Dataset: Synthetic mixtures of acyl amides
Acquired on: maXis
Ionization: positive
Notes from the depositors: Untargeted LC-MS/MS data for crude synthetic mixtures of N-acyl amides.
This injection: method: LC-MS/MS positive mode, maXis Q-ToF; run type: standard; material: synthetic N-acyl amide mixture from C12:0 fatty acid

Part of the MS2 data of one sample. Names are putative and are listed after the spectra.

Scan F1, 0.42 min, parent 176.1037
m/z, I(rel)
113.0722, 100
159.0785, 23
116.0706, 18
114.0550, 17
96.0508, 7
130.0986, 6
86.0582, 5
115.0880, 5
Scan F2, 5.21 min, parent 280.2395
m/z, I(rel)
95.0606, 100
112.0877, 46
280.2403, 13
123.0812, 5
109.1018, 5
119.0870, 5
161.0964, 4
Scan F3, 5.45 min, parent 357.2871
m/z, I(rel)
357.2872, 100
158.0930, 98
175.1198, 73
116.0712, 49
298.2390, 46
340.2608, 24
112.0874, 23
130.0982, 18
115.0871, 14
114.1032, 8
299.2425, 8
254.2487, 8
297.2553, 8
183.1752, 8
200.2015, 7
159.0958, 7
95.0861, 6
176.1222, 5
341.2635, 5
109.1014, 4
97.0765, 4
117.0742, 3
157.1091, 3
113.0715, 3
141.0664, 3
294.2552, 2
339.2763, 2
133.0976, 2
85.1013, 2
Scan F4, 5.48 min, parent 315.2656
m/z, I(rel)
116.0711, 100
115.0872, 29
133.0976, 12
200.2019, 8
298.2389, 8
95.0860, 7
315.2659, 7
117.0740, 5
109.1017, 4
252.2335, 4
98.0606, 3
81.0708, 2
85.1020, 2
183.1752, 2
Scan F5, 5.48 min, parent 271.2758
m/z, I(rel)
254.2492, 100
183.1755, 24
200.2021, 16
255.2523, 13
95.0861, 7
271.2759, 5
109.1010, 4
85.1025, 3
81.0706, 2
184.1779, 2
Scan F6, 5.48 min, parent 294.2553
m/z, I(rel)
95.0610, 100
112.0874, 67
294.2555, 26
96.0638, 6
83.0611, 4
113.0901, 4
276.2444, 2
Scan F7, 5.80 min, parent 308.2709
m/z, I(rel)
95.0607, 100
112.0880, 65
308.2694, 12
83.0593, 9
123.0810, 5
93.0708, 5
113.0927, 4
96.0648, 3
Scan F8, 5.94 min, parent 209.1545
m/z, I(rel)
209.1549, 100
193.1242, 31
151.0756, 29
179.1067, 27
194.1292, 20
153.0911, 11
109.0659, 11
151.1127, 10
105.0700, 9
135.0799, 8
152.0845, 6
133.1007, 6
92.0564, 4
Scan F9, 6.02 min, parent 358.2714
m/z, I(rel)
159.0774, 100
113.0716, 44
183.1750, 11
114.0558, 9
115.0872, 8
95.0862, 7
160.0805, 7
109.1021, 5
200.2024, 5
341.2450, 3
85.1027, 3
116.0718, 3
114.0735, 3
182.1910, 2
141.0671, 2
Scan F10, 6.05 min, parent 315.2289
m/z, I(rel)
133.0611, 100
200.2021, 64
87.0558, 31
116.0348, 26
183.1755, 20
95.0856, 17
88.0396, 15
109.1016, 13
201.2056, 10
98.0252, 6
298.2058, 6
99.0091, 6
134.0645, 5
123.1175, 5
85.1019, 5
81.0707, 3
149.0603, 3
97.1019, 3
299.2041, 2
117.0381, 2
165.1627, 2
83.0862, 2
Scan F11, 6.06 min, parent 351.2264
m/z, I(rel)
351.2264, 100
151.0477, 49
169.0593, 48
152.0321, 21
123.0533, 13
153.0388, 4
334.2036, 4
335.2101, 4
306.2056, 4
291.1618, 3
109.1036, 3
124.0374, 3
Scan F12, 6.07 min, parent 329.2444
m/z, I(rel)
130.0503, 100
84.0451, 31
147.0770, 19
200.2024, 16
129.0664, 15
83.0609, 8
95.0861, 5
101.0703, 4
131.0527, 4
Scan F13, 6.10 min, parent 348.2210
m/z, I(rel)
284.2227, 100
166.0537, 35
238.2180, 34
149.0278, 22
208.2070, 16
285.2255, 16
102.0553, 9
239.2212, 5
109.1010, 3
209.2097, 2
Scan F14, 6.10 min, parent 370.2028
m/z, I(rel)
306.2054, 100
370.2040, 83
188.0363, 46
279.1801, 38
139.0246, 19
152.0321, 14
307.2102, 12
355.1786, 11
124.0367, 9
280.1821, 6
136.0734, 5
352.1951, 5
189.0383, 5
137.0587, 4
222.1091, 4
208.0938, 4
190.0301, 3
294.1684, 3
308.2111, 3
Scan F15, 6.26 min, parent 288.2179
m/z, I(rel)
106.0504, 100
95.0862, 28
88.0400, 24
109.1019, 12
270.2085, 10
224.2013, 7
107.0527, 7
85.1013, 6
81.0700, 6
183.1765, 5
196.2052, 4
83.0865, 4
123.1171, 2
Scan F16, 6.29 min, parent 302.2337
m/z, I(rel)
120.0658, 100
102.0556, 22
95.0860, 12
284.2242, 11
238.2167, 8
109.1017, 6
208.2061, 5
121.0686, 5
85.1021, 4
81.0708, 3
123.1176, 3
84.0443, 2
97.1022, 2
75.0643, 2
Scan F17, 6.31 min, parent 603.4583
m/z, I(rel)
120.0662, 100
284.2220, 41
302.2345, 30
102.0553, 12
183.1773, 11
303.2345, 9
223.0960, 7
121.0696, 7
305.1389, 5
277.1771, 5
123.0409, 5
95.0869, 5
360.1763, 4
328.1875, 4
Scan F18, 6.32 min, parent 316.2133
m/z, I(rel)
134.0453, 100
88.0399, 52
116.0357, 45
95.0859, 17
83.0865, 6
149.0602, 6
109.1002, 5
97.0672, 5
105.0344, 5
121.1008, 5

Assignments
F1 (176.1037): Citrulline, NC(=O)NCCCC(N)C(=O)O; C6H13N3O3, [M+H]+. No standard was run. Likely class: Carboxylic acids and derivatives.
Candidates for C6H13N3O3 [M+H]+, with the chance of each: Citrulline, NC(=O)NCCCC(N)C(=O)O, p=0.92; none of these, p=0.08
Peak assignments: m/z 113.0722 C5H9N2O+; m/z 114.0550 C5H8NO2+; m/z 115.0880 C5H11N2O+; m/z 116.0706 C5H10NO2+ (piece *CCCC(N)C(=O)O); m/z 130.0986 C5H12N3O+
F2 (280.2395): Ion C16H30N3O+, likely [M+H]+ of C16H29N3O; structure open. Likely class: Fatty Acyls.
Peak assignments: m/z 95.0606 C5H7N2+; m/z 109.1018 C8H13+; m/z 112.0877 C5H10N3+; m/z 119.0870 C9H11+; m/z 123.0812 C8H11O+; m/z 280.2403 precursor
F3 (357.2871): Neutral formula C18H36N4O3 ([M+H]+); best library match Arg-C12:0, SMILES CCCCCCCCCCCC(=O)NC(CCCN=C(N)N)C(=O)O. Branching and double-bond position are not determined by this spectrum. (Carboxylic acids and derivatives).
Peak assignments: m/z 85.1013 C6H13+; m/z 95.0861 C7H11+; m/z 97.0765 C5H9N2+; m/z 109.1014 C8H13+; m/z 112.0874 C5H10N3+; m/z 113.0715 C5H9N2O+; m/z 114.1032 C5H12N3+; m/z 115.0871 C5H11N2O+; m/z 116.0712 C5H10NO2+; m/z 130.0982 C5H12N3O+; m/z 133.0976 C5H13N2O2+; m/z 141.0664 C6H9N2O2+; m/z 157.1091 C6H13N4O+; m/z 158.0930 C6H12N3O2+; m/z 175.1198 C6H15N4O2+; m/z 183.1752 C12H23O+; m/z 200.2015 C12H26NO+; m/z 254.2487 C16H32NO+; m/z 294.2552 C17H32N3O+; m/z 297.2553 C17H33N2O2+; m/z 298.2390 C17H32NO3+; m/z 339.2763 C18H35N4O2+; m/z 340.2608 C18H34N3O3+; m/z 357.2872 precursor
F4 (315.2656): Neutral formula C17H34N2O3 ([M+H]+); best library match Ornithine-C12:0, SMILES CCCCCCCCCCCC(=O)NC(CCCN)C(=O)O. The spectrum does not place double bonds or branches.
Peak assignments: m/z 81.0708 C6H9+; m/z 85.1020 C6H13+; m/z 95.0860 C7H11+; m/z 98.0606 C5H8NO+; m/z 109.1017 C8H13+; m/z 115.0872 C5H11N2O+; m/z 116.0711 C5H10NO2+; m/z 133.0976 C5H13N2O2+; m/z 183.1752 C12H23O+; m/z 200.2019 C12H26NO+; m/z 252.2335 C16H30NO+; m/z 298.2389 C17H32NO3+; m/z 315.2659 precursor
F5 (271.2758): Ion formula C16H35N2O+; adduct and structure open. Likely class: Fatty Acyls.
Peak assignments: m/z 95.0861 C7H11+; m/z 109.1010 C8H13+; m/z 183.1755 C12H23O+; m/z 200.2021 C12H26NO+; m/z 254.2492 C16H32NO+; m/z 271.2759 precursor
F6 (294.2553): Ion formula C17H32N3O+; adduct and structure open. Likely class: Fatty Acyls.
Peak assignments: m/z 95.0610 C5H7N2+; m/z 112.0874 C5H10N3+; m/z 294.2555 precursor
F7 (308.2709): Ion C18H34N3O+, likely [M+H]+ of C18H33N3O; structure open. Likely class: Fatty Acyls.
Peak assignments: m/z 93.0708 C7H9+; m/z 95.0607 C5H7N2+; m/z 112.0880 C5H10N3+; m/z 123.0810 C8H11O+; m/z 308.2694 precursor
F8 (209.1545): Ion C13H21O2+, likely [M+H]+ of C13H20O2; structure open.
Peak assignments: m/z 105.0700 C8H9+; m/z 109.0659 C7H9O+; m/z 151.0756 C9H11O2+; m/z 151.1127 C10H15O+; m/z 152.0845 C9H12O2+•; m/z 153.0911 C9H13O2+; m/z 179.1067 C11H15O2+; m/z 193.1242 C12H17O2+; m/z 209.1549 precursor
F9 (358.2714): [M+H]+, C18H35N3O4, CCCCCCCCCCCC(=O)NC(CCCNC(N)=O)C(=O)O, Citrulline-C12:0 [level 2] Chain, branch and double-bond positions are not determined.
Peak assignments: m/z 95.0862 C7H11+; m/z 109.1021 C8H13+; m/z 113.0716 C5H9N2O+; m/z 114.0558 C5H8NO2+; m/z 115.0872 C5H11N2O+; m/z 116.0718 C5H10NO2+; m/z 141.0671 C6H9N2O2+; m/z 159.0774 C6H11N2O3+; m/z 182.1910 C12H24N+; m/z 183.1750 C12H23O+; m/z 200.2024 C12H26NO+; m/z 341.2450 C18H33N2O4+
F10 (315.2289): Ion C16H31N2O4+, likely [M+H]+ of C16H30N2O4; structure open. Likely class: Carboxylic acids and derivatives.
Peak assignments: m/z 85.1019 C6H13+; m/z 87.0558 C3H7N2O+; m/z 88.0396 C3H6NO2+; m/z 95.0856 C7H11+; m/z 99.0091 C4H3O3+; m/z 109.1016 C8H13+; m/z 116.0348 C4H6NO3+; m/z 123.1175 C9H15+; m/z 133.0611 C4H9N2O3+; m/z 183.1755 C12H23O+; m/z 200.2021 C12H26NO+
F11 (351.2264): Ion C17H32N2NaO4+, likely [M+Na]+ of C17H32N2O4; structure open. Likely class: Carboxylic acids and derivatives.
Candidates for C17H32N2O4 [M+Na]+, with the chance of each: 5-amino-2-(dodecanoylamino)-5-oxopentanoic acid, CCCCCCCCCCCC(=O)NC(CCC(N)=O)C(=O)O, p=0.17; none of these, p=0.83
Peak assignments: m/z 124.0374 C4H7NNaO2+; m/z 151.0477 C5H8N2NaO2+; m/z 152.0321 C5H7NNaO3+; m/z 169.0593 C5H10N2NaO3+; m/z 306.2056 C16H29NNaO3+; m/z 351.2264 precursor
F12 (329.2444): Level 2: C17H32N2O4 | [M+H]+ | CCCCCCCCCCCC(=O)NC(CCC(N)=O)C(=O)O The spectrum does not place double bonds or branches.
Peak assignments: m/z 83.0609 C4H7N2+; m/z 84.0451 C4H6NO+; m/z 95.0861 C7H11+; m/z 129.0664 C5H9N2O2+; m/z 130.0503 C5H8NO3+; m/z 147.0770 C5H11N2O3+; m/z 200.2024 C12H26NO+
F13 (348.2210): Ion C17H34NO4S+, likely [M+H]+ of C17H33NO4S; structure open. Likely class: Carboxylic acids and derivatives.
Candidates for C17H33NO4S [M+H]+, with the chance of each: 2-(dodecanoylamino)-4-methylsulfinylbutanoic acid, CCCCCCCCCCCC(=O)NC(CCS(C)=O)C(=O)O (in silico), p=0.15; none of these, p=0.85
Peak assignments: m/z 102.0553 C4H8NO2+; m/z 149.0278 C5H9O3S+; m/z 166.0537 C5H12NO3S+; m/z 208.2070 C14H26N+; m/z 238.2180 C15H28NO+; m/z 284.2227 C16H30NO3+
F14 (370.2028): Ion C17H33NNaO4S+, likely [M+Na]+ of C17H33NO4S; structure open. Another ion of the same compound would help confirm this.
Peak assignments: m/z 124.0367 C4H7NNaO2+; m/z 136.0734 C6H11NNaO+; m/z 152.0321 C5H7NNaO3+; m/z 188.0363 C5H11NNaO3S+; m/z 306.2054 C16H29NNaO3+; m/z 370.2040 precursor
F15 (288.2179): Ion formula C15H30NO4+; adduct and structure open.
Peak assignments: m/z 81.0700 C6H9+; m/z 83.0865 C6H11+; m/z 85.1013 C6H13+; m/z 88.0400 C3H6NO2+; m/z 95.0862 C7H11+; m/z 106.0504 C3H8NO3+; m/z 109.1019 C8H13+; m/z 224.2013 C14H26NO+; m/z 270.2085 C15H28NO3+
F16 (302.2337): Ion formula C16H32NO4+; adduct and structure open. Likely class: Carboxylic acids and derivatives.
Peak assignments: m/z 85.1021 C6H13+; m/z 95.0860 C7H11+; m/z 102.0556 C4H8NO2+; m/z 109.1017 C8H13+; m/z 120.0658 C4H10NO3+; m/z 208.2061 C14H26N+; m/z 238.2167 C15H28NO+; m/z 284.2242 C16H30NO3+
F17 (603.4583): Ion formula C32H63N2O8+; adduct and structure open. Likely class: Carboxylic acids and derivatives.
Peak assignments: m/z 95.0869 C7H11+; m/z 102.0553 C4H8NO2+; m/z 120.0662 C4H10NO3+; m/z 277.1771 C12H25N2O5+; m/z 302.2345 C16H32NO4+; m/z 305.1389 C17H21O5+
F18 (316.2133): [M+H]+ of Asp-C12:0 (C16H29NO5); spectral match. CCCCCCCCCCCC(=O)NC(CC(=O)O)C(=O)O The spectrum does not place double bonds or branches.
Peak assignments: m/z 83.0865 C6H11+; m/z 88.0399 C3H6NO2+; m/z 95.0859 C7H11+; m/z 105.0344 C7H5O+; m/z 116.0357 C4H6NO3+; m/z 121.1008 C9H13+; m/z 134.0453 C4H8NO4+; m/z 149.0602 C9H9O2+
